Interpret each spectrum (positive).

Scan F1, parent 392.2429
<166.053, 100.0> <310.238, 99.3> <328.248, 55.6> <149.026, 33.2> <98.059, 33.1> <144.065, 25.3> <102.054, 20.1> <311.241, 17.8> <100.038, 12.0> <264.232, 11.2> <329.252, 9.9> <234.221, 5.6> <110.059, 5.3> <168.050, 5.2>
C19H38NO5S+; most likely C19H37NO5S as [M+H]+. No structure assigned. Likely class: Carboxylic acids and derivatives. (p = 1.00). It comes off at 9.0 min.
Ranked candidates for C19H37NO5S [M+H]+: CCCCCCCCCCCC(O)CC(=O)NC(CCS(C)=O)C(=O)O (in silico) 0.21; none of these 0.79
Peak assignments: 328.248 = C18H34NO4+ (CH4OS lost); 310.238 = C18H32NO3+ (CH6O2S lost); 264.232 = C17H30NO+; 234.221 = C16H28N+; 166.053 = C5H12NO3S+; 149.026 = C5H9O3S+; 144.065 = C6H10NO3+; 110.059 = C6H8NO+; 102.054 = C4H8NO2+; 100.038 = C4H6NO2+; 98.059 = C5H8NO+

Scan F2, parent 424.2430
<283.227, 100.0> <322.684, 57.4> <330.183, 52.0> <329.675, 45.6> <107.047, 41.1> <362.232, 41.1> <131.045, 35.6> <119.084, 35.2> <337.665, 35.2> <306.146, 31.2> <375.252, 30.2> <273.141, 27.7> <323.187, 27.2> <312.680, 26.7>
LPE 14:1, C19H38NO7P, [M+H]+; lysophosphatidylethanolamine by its class-specific fragments. It comes off at 9.2 min.
Peak assignments: 330.183 = C16H29NO4P+ (C3H10O3 lost); 306.146 = C13H25NO5P+; 283.227 = C17H31O3+; 273.141 = C10H26O6P+; 119.084 = C9H11+; 107.047 = C7H7O+

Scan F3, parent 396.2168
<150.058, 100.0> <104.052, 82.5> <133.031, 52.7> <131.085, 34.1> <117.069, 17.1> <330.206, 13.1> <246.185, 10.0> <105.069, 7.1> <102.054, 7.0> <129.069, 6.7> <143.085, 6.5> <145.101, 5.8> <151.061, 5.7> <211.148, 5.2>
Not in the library, but it fragments like 3-hydroxydecanoyl methionine (CCCCCCCC(O)CC(=O)NC(CCSC)C(=O)O) offset by +76.0313 = +C6H4. 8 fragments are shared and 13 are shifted. That gives C21H33NO4S ([M+H]+). The scaffold is a hypothesis. It comes off at 9.2 min.
Peak assignments: 150.058 = C5H12NO2S+; 145.101 = C11H13+; 143.085 = C11H11+; 133.031 = C5H9O2S+; 104.052 = C4H10NS+; 102.054 = C4H8NO2+

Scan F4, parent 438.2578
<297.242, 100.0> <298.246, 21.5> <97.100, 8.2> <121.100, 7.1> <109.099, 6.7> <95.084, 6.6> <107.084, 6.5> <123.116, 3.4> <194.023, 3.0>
LPE 15:1, C20H40NO7P, [M+H]+; lysophosphatidylethanolamine by its class-specific fragments. It comes off at 9.2 min.
Peak assignments: 297.242 = C18H33O3+; 121.100 = C9H13+; 107.084 = C8H11+; 97.100 = C7H13+; 95.084 = C7H11+

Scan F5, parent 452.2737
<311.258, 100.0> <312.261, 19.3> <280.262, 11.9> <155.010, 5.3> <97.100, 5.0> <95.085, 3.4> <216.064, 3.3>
Fragments are those of a lysophosphatidylethanolamine. Mass fits LPE 16:1, C21H42NO7P, as [M+H]+. It comes off at 9.9 min.
Peak assignments: 311.258 = C19H35O3+; 280.262 = C18H34NO+; 155.010 = C3H8O5P+; 97.100 = C7H13+

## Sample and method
Organism or sample type: Photorhabdus or Xenorhabdus
Mass spectrometer: impact
Study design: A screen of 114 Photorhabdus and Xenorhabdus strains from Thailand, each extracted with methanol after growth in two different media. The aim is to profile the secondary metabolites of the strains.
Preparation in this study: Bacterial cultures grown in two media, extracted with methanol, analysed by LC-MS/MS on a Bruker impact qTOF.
Method: Bruker impact qTOF LC-MS/MS
Extract: methanol
Material: bacterial culture extract
Title: PhotoXeno Thai screen
Tags: Thailand, Bacteria, Xenorhabdus, Photorhabdus
